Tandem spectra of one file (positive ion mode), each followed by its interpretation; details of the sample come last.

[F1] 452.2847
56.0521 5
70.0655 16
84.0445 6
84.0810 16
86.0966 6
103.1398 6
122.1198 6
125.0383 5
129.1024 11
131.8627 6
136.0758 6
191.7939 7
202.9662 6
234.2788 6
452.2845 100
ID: Ion C20H39N5NaO5+, likely [M+Na]+ of C20H39N5O5; structure open. This ion alone may not settle the call. Confidence 0.93. Retention time: 0.8 min.
Assigned peaks: m/z 452.2845 C20H39N5NaO5+ precursor | m/z 136.0758 C8H10NO+ | m/z 129.1024 C6H13N2O+ | m/z 86.0966 C5H12N+ | m/z 84.0810 C5H10N+ | m/z 84.0445 C4H6NO+ | m/z 70.0655 C4H8N+

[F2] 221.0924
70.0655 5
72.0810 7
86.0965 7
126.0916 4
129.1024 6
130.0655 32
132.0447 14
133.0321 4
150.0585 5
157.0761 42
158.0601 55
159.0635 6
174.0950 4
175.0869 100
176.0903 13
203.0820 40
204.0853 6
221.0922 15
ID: Ion C11H13N2O3+, likely [M+H]+ of C11H12N2O3; structure open. Confidence 0.95. Retention time: 0.4 min.
Assigned peaks: m/z 221.0922 C11H13N2O3+ precursor | m/z 203.0820 C11H11N2O2+ | m/z 175.0869 C10H11N2O+ | m/z 158.0601 C10H8NO+ | m/z 157.0761 C10H9N2+ | m/z 132.0447 C8H6NO+ | m/z 130.0655 C9H8N+ | m/z 70.0655 C4H8N+
Possible structures for C11H12N2O3 [M+H]+ (probability): Oxindolylalanine, NC(CC1C(=O)Nc2ccccc21)C(=O)O: 38% | 2-amino-3-(3-hydroxyindol-3-yl)propanoic acid, NC(CC1(O)C=Nc2ccccc21)C(=O)O: 6% | O=CC1CC2(O)c3ccccc3NC2(O)N1: 4% | not listed: 52%

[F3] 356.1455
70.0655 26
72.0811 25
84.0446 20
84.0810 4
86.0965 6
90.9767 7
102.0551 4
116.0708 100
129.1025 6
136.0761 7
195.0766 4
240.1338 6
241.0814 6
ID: Composition C15H22N3O7+; not identified further. Confidence 0.99. Retention time: 0.9 min.
Assigned peaks: m/z 241.0814 C10H13N2O5+ | m/z 240.1338 C11H18N3O3+ | m/z 195.0766 C9H11N2O3+ | m/z 136.0761 C8H10NO+ | m/z 129.1025 C6H13N2O+ | m/z 116.0708 C5H10NO2+ | m/z 102.0551 C4H8NO2+ | m/z 86.0965 C5H12N+ | m/z 84.0810 C5H10N+ | m/z 84.0446 C4H6NO+ | m/z 72.0811 C4H10N+ | m/z 70.0655 C4H8N+
Possible structures (probability): Glu-Glu-Pro, NC(CCC(=O)O)C(=O)NC(CCC(=O)O)C(=O)N1CCCC1C(=O)O as [M+H-H2O]+: 18% | O=C(O)CCC(NC(=O)C1CCC(=O)N1)C(=O)N1CCCC1C(=O)O as [M+H]+ (in silico): 13% | not listed: 69%

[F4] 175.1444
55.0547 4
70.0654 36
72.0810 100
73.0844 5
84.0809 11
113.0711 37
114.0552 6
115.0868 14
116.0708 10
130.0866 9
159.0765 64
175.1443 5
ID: Composition C8H19N2O2+; not identified further. Confidence 0.99. Retention time: 0.3 min.
Assigned peaks: m/z 175.1443 C8H19N2O2+ precursor | m/z 130.0866 C6H12NO2+ | m/z 116.0708 C5H10NO2+ | m/z 115.0868 C5H11N2O+ | m/z 113.0711 C5H9N2O+ | m/z 84.0809 C5H10N+ | m/z 72.0810 C4H10N+ | m/z 70.0654 C4H8N+ | m/z 55.0547 C4H7+

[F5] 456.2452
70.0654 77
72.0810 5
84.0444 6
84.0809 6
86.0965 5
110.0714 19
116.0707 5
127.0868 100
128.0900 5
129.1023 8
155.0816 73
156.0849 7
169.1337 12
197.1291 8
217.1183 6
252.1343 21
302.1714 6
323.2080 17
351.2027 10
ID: Ion C20H34N5O7+, likely [M+H]+ of C20H33N5O7; structure open. Likely class: Polypeptides. Confidence 0.98. Retention time: 0.6 min.
Assigned peaks: m/z 351.2027 C17H27N4O4+ | m/z 302.1714 C13H24N3O5+ | m/z 252.1343 C12H18N3O3+ | m/z 217.1183 C9H17N2O4+ | m/z 197.1291 C10H17N2O2+ | m/z 169.1337 C9H17N2O+ | m/z 155.0816 C7H11N2O2+ | m/z 129.1023 C6H13N2O+ | m/z 127.0868 C6H11N2O+ | m/z 116.0707 C5H10NO2+ | m/z 110.0714 C5H8N3+ | m/z 86.0965 C5H12N+ | m/z 84.0809 C5H10N+ | m/z 84.0444 C4H6NO+ | m/z 72.0810 C4H10N+ | m/z 70.0654 C4H8N+
Possible structures for C20H33N5O7 [M+H]+ (probability): CC(C)C(NC(=O)C1CCCN1C(=O)C1CCCN1C(=O)CN)C(=O)NC(CO)C(=O)O (in silico): 22% | not listed: 78%

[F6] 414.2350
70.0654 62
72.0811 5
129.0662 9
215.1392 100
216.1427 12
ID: Ion C18H32N5O6+, likely [M+H]+ of C18H31N5O6; structure open. Likely class: Polypeptides. Confidence 0.93. Retention time: 1.0 min.
Assigned peaks: m/z 215.1392 C10H19N2O3+ | m/z 129.0662 C5H9N2O2+ | m/z 72.0811 C4H10N+ | m/z 70.0654 C4H8N+

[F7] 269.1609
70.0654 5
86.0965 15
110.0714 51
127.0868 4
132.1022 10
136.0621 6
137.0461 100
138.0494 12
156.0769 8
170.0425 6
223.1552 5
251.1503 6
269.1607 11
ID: Ion C12H21N4O3+, likely [M+H]+ of C12H20N4O3; structure open. Likely class: Carboxylic acids and derivatives. Confidence 0.99. Retention time: 0.3 min.
Assigned peaks: m/z 269.1607 C12H21N4O3+ precursor | m/z 251.1503 C12H19N4O2+ | m/z 223.1552 C11H19N4O+ | m/z 156.0769 C6H10N3O2+ | m/z 137.0461 C5H5N4O+ | m/z 132.1022 C6H14NO2+ | m/z 127.0868 C6H11N2O+ | m/z 110.0714 C5H8N3+ | m/z 86.0965 C5H12N+ | m/z 70.0654 C4H8N+
Possible structures for C12H20N4O3 [M+H]+ (probability): Histidinyl-Isoleucine, CCC(C)C(NC(=O)C(N)Cc1c[nH]cn1)C(=O)O: 12% | Histidinyl-Leucine, CC(C)CC(NC(=O)C(N)Cc1c[nH]cn1)C(=O)O: 10% | not listed: 78%

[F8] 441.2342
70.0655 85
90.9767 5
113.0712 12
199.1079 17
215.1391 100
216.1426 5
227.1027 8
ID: Ion C20H33N4O7+, likely [M+H]+ of C20H32N4O7; structure open. Likely class: Polypeptides. Confidence 0.98. Retention time: 1.0 min.
Assigned peaks: m/z 227.1027 C10H15N2O4+ | m/z 215.1391 C10H19N2O3+ | m/z 199.1079 C9H15N2O3+ | m/z 113.0712 C5H9N2O+ | m/z 70.0655 C4H8N+
Possible structures for C20H32N4O7 [M+H]+ (probability): CC(C)C(NC(=O)C1CCCN1C(=O)C(CCC(=O)O)NC(=O)C1CCCN1)C(=O)O (in silico): 17% | CC(C)C(NC(=O)C1CCCN1C(=O)C1CCCN1C(=O)C(N)CCC(=O)O)C(=O)O (in silico): 5% | not listed: 78%

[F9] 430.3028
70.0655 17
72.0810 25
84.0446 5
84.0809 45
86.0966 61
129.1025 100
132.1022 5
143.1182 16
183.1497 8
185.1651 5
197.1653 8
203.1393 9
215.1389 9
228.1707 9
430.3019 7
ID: Ion C20H40N5O5+, likely [M+H]+ of C20H39N5O5; structure open. Confidence 0.96. Retention time: 0.8 min.
Assigned peaks: m/z 430.3019 C20H40N5O5+ precursor | m/z 228.1707 C11H22N3O2+ | m/z 215.1389 C10H19N2O3+ | m/z 203.1393 C9H19N2O3+ | m/z 197.1653 C11H21N2O+ | m/z 185.1651 C10H21N2O+ | m/z 183.1497 C10H19N2O+ | m/z 143.1182 C7H15N2O+ | m/z 132.1022 C6H14NO2+ | m/z 129.1025 C6H13N2O+ | m/z 86.0966 C5H12N+ | m/z 84.0809 C5H10N+ | m/z 84.0446 C4H6NO+ | m/z 72.0810 C4H10N+ | m/z 70.0655 C4H8N+

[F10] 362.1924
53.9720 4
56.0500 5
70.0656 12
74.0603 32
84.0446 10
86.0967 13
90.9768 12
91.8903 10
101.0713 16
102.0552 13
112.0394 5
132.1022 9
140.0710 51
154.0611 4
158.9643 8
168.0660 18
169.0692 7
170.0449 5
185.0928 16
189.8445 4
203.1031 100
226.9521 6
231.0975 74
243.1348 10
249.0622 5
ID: Ion C15H28N3O7+, likely [M+H]+ of C15H27N3O7; structure open. Confidence 0.98. Retention time: 1.3 min.
Assigned peaks: m/z 243.1348 C11H19N2O4+ | m/z 231.0975 C9H15N2O5+ | m/z 203.1031 C8H15N2O4+ | m/z 185.0928 C8H13N2O3+ | m/z 170.0449 C7H8NO4+ | m/z 168.0660 C8H10NO3+ | m/z 154.0611 C6H8N3O2+ | m/z 140.0710 C7H10NO2+ | m/z 132.1022 C6H14NO2+ | m/z 112.0394 C5H6NO2+ | m/z 102.0552 C4H8NO2+ | m/z 101.0713 C4H9N2O+ | m/z 86.0967 C5H12N+ | m/z 84.0446 C4H6NO+ | m/z 74.0603 C3H8NO+ | m/z 70.0656 C4H8N+ | m/z 56.0500 C3H6N+
Possible structures for C15H27N3O7 [M+H]+ (probability): Thr-Glu-Leu, CC(C)CC(NC(=O)C(CCC(=O)O)NC(=O)C(N)C(C)O)C(=O)O: 7% | Thr-Glu-Ile, CCC(C)C(NC(=O)C(CCC(=O)O)NC(=O)C(N)C(C)O)C(=O)O: 4% | not listed: 89%

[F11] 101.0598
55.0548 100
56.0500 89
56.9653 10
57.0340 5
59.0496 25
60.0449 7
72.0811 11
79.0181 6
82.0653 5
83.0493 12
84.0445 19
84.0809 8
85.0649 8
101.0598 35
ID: Ion C5H9O2+, likely [M+H]+ of C5H8O2; structure open. Confidence 0.97. Retention time: 0.3 min.
Assigned peaks: m/z 101.0598 C5H9O2+ precursor | m/z 83.0493 C5H7O+ | m/z 59.0496 C3H7O+ | m/z 57.0340 C3H5O+ | m/z 55.0548 C4H7+
Possible structures for C5H8O2 [M+H]+ (probability): 5-valerolactone, O=C1CCCCO1: 24% | 4-pentenoic acid, C=CCCC(=O)O: 5% | Gamma-Valerolactone, CC1CCC(=O)O1: 5% | Glutaraldehyde, O=CCCCC=O: 3% | not listed: 63%

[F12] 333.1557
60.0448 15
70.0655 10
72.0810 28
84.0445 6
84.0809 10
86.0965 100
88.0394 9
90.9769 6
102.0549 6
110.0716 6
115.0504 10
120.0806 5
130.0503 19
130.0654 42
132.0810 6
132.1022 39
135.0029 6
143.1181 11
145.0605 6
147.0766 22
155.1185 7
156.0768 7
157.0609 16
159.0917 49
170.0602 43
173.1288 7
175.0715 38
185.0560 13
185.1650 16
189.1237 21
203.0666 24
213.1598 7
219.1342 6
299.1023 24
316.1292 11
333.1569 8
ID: Ion C16H21N4O4+, likely [M+H]+ of C16H20N4O4; structure open. Likely class: Carboxylic acids and derivatives. Confidence 0.93. Retention time: 0.8 min.
Assigned peaks: m/z 333.1569 C16H21N4O4+ precursor | m/z 316.1292 C16H18N3O4+ | m/z 189.1237 C8H17N2O3+ | m/z 185.0560 C7H9N2O4+ | m/z 175.0715 C6H11N2O4+ | m/z 173.1288 C8H17N2O2+ | m/z 170.0602 C11H8NO+ | m/z 159.0917 C10H11N2+ | m/z 157.0609 C6H9N2O3+ | m/z 156.0768 C6H10N3O2+ | m/z 155.1185 C8H15N2O+ | m/z 147.0766 C5H11N2O3+ | m/z 145.0605 C5H9N2O3+ | m/z 143.1181 C7H15N2O+ | m/z 132.1022 C6H14NO2+ | m/z 132.0810 C9H10N+ | m/z 130.0654 C9H8N+ | m/z 130.0503 C5H8NO3+ | m/z 120.0806 C8H10N+ | m/z 115.0504 C4H7N2O2+ | m/z 110.0716 C5H8N3+ | m/z 102.0549 C4H8NO2+ | m/z 88.0394 C3H6NO2+ | m/z 86.0965 C5H12N+ | m/z 84.0809 C5H10N+ | m/z 84.0445 C4H6NO+ | m/z 72.0810 C4H10N+ | m/z 70.0655 C4H8N+ | m/z 60.0448 C2H6NO+
Possible structures for C16H20N4O4 [M+H]+ (probability): tryptophylglutamine, NC(=O)CCC(NC(=O)C(N)Cc1c[nH]c2ccccc12)C(=O)O: 54% | Tryptophyl-Gamma-glutamate, NC(CCC(=O)NC(=O)C(N)Cc1c[nH]c2ccccc12)C(=O)O: 3% | not listed: 43%

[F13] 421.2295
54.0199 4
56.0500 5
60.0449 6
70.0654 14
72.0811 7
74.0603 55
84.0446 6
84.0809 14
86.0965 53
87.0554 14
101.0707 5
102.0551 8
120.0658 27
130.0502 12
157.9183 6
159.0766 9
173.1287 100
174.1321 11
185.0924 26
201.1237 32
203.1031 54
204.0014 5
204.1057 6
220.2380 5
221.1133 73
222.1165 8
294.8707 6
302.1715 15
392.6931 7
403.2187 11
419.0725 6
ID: Ion C17H33N4O8+, likely [M+H]+ of C17H32N4O8; structure open. Likely class: Polypeptides. Confidence 0.99. Retention time: 0.7 min.
Assigned peaks: m/z 403.2187 C17H31N4O7+ | m/z 302.1715 C13H24N3O5+ | m/z 221.1133 C8H17N2O5+ | m/z 203.1031 C8H15N2O4+ | m/z 201.1237 C9H17N2O3+ | m/z 185.0924 C8H13N2O3+ | m/z 173.1287 C8H17N2O2+ | m/z 159.0766 C6H11N2O3+ | m/z 130.0502 C5H8NO3+ | m/z 120.0658 C4H10NO3+ | m/z 102.0551 C4H8NO2+ | m/z 101.0707 C4H9N2O+ | m/z 87.0554 C3H7N2O+ | m/z 86.0965 C5H12N+ | m/z 84.0809 C5H10N+ | m/z 84.0446 C4H6NO+ | m/z 74.0603 C3H8NO+ | m/z 72.0811 C4H10N+ | m/z 70.0654 C4H8N+ | m/z 60.0449 C2H6NO+ | m/z 56.0500 C3H6N+
Possible structures for C17H32N4O8 [M+H]+ (probability): CC(C)CC(NC(=O)C(N)CO)C(=O)NC(C(=O)NC(C(=O)O)C(C)O)C(C)O (in silico): 7% | CCC(C)C(NC(=O)C(N)CO)C(=O)NC(C(=O)NC(C(=O)O)C(C)O)C(C)O (in silico): 5% | not listed: 88%

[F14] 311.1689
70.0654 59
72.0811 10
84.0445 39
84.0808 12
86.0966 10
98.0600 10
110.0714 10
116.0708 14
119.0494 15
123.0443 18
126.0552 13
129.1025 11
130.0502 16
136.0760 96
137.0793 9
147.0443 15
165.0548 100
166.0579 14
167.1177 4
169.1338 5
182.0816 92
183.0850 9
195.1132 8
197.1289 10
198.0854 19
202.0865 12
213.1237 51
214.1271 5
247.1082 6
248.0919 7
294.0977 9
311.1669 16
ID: Composition C12H24N4NaO4+; not identified further. This ion alone may not settle the call. Confidence 0.96. Retention time: 0.6 min.
Assigned peaks: m/z 311.1669 C12H24N4NaO4+ precursor | m/z 213.1237 C10H17N2O3+ | m/z 198.0854 C6H13N3NaO3+ | m/z 197.1289 C10H17N2O2+ | m/z 195.1132 C10H15N2O2+ | m/z 182.0816 C9H12NO3+ | m/z 169.1338 C9H17N2O+ | m/z 167.1177 C9H15N2O+ | m/z 165.0548 C9H9O3+ | m/z 147.0443 C9H7O2+ | m/z 136.0760 C8H10NO+ | m/z 130.0502 C5H8NO3+ | m/z 129.1025 C6H13N2O+ | m/z 126.0552 C6H8NO2+ | m/z 123.0443 C7H7O2+ | m/z 119.0494 C8H7O+ | m/z 116.0708 C5H10NO2+ | m/z 110.0714 C5H8N3+ | m/z 98.0600 C5H8NO+ | m/z 86.0966 C5H12N+ | m/z 84.0808 C5H10N+ | m/z 84.0445 C4H6NO+ | m/z 72.0811 C4H10N+ | m/z 70.0654 C4H8N+

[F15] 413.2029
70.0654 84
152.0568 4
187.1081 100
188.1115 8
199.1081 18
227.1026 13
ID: Ion C18H29N4O7+, likely [M+H]+ of C18H28N4O7; structure open. Likely class: Polypeptides. Confidence 0.99. Retention time: 0.4 min.
Assigned peaks: m/z 227.1026 C10H15N2O4+ | m/z 199.1081 C9H15N2O3+ | m/z 187.1081 C8H15N2O3+ | m/z 70.0654 C4H8N+
Possible structures for C18H28N4O7 [M+H]+ (probability): CC(NC(=O)C1CCCN1C(=O)C(CCC(=O)O)NC(=O)C1CCCN1)C(=O)O (in silico): 20% | not listed: 80%

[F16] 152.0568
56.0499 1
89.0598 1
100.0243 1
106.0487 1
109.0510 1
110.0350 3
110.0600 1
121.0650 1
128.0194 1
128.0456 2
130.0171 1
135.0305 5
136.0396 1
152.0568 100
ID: Composition C5H6N5O+; not identified further. Confidence 1.00. Retention time: 0.4 min.
Assigned peaks: m/z 152.0568 C5H6N5O+ precursor | m/z 135.0305 C5H3N4O+ | m/z 110.0350 C4H4N3O+ | m/z 109.0510 C4H5N4+ | m/z 56.0499 C3H6N+

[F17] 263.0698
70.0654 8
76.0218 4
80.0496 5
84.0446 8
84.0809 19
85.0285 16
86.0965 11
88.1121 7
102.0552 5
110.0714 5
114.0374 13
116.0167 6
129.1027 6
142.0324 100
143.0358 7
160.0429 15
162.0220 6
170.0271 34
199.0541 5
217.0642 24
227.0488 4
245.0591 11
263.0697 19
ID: Composition C9H15N2O5S+; not identified further. Likely class: Carboxylic acids and derivatives. Confidence 0.99. Retention time: 0.5 min.
Assigned peaks: m/z 263.0697 C9H15N2O5S+ precursor | m/z 245.0591 C9H13N2O4S+ | m/z 227.0488 C9H11N2O3S+ | m/z 217.0642 C8H13N2O3S+ | m/z 199.0541 C8H11N2O2S+ | m/z 170.0271 C7H8NO2S+ | m/z 162.0220 C5H8NO3S+ | m/z 160.0429 C6H10NO2S+ | m/z 142.0324 C6H8NOS+ | m/z 129.1027 C6H13N2O+ | m/z 116.0167 C4H6NOS+ | m/z 114.0374 C5H8NS+ | m/z 102.0552 C4H8NO2+ | m/z 86.0965 C5H12N+ | m/z 85.0285 C4H5O2+ | m/z 84.0809 C5H10N+ | m/z 84.0446 C4H6NO+ | m/z 80.0496 C5H6N+ | m/z 76.0218 C2H6NS+ | m/z 70.0654 C4H8N+
Possible structures for C9H16N2O6S [M+H-H2O]+ (probability): O=C(O)CCC(O)NC(CS)C(=O)NCC(=O)O (in silico): 16% | not listed: 84%

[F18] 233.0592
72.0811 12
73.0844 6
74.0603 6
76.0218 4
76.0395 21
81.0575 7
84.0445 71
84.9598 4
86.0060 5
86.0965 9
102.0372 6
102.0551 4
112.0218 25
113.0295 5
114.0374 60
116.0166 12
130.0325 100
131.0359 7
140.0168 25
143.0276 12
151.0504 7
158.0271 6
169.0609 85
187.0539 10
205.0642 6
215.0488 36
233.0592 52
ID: Composition C8H13N2O4S+; not identified further. Likely class: Carboxylic acids and derivatives. Confidence 0.93. Retention time: 0.8 min.
Assigned peaks: m/z 233.0592 C8H13N2O4S+ precursor | m/z 215.0488 C8H11N2O3S+ | m/z 205.0642 C7H13N2O3S+ | m/z 187.0539 C7H11N2O2S+ | m/z 169.0609 C7H9N2O3+ | m/z 158.0271 C6H8NO2S+ | m/z 151.0504 C7H7N2O2+ | m/z 143.0276 C5H7N2OS+ | m/z 140.0168 C6H6NOS+ | m/z 130.0325 C5H8NOS+ | m/z 116.0166 C4H6NOS+ | m/z 114.0374 C5H8NS+ | m/z 112.0218 C5H6NS+ | m/z 102.0551 C4H8NO2+ | m/z 102.0372 C4H8NS+ | m/z 86.0965 C5H12N+ | m/z 86.0060 C3H4NS+ | m/z 84.0445 C4H6NO+ | m/z 76.0395 C2H6NO2+ | m/z 76.0218 C2H6NS+ | m/z 74.0603 C3H8NO+ | m/z 72.0811 C4H10N+

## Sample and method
Sample origin: Homo sapiens
Mass spectrometer: Q Exactive
Preparation in this study: Stool extracts analysed by LC-MS/MS on a Q Exactive with data-dependent acquisition.
Study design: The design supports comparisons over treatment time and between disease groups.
Run details: material: feces; clinical group: ulcerative colitis; time: last week
Title: Untargeted Metabolomics Samples UCSD
